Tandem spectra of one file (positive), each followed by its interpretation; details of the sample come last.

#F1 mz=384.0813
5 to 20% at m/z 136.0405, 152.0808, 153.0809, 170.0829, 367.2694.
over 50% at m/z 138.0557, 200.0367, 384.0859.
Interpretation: Neutral formula C16H15F2N3O4S ([M+H]+); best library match Pantoprazole, SMILES COc1ccnc(CS(=O)c2nc3ccc(OC(F)F)cc3[nH]2)c1OC. It comes off at 0.5 min.

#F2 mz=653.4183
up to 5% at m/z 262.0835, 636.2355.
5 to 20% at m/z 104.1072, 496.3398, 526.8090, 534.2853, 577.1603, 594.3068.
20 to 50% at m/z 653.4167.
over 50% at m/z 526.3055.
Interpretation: Not annotated. It comes off at 1.7 min.

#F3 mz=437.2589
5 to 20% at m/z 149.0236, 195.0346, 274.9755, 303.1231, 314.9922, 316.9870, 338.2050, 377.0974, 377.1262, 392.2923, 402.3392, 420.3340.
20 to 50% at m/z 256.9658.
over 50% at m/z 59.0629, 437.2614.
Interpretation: Unassigned. It comes off at 3.4 min.

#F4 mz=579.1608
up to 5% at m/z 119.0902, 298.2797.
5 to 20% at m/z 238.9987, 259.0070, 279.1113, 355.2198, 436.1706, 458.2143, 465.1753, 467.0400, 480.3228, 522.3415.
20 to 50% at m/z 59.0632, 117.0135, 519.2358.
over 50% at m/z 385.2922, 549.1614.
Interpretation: No annotation. It comes off at 1.9 min.

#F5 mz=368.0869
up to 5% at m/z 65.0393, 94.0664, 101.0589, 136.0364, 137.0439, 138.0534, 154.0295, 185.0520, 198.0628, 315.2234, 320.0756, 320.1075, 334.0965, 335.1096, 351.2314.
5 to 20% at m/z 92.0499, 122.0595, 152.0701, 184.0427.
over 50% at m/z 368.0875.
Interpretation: Pantoprazole sulfide, C16H15F2N3O3S, [M+H]+, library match (level 2). SMILES COc1ccnc(CSc2nc3cc(OC(F)F)ccc3[nH]2)c1OC. It comes off at 0.5 min.
Fragment ions: 122.0595 = C7H8NO+ | 137.0439 = C5H10FOS+ | 152.0701 = C8H10NO2+ (piece *Cc1nccc(OC)c1OC) | 335.1096 = C16H15F2N3O3+• | 368.0875 = C16H16F2N3O3S+ precursor

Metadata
Species: Homo sapiens
Treatment: before aromatase inhibitor therapy
Time: baseline
Clinical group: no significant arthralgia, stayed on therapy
Material: serum
Method: positive mode
Study: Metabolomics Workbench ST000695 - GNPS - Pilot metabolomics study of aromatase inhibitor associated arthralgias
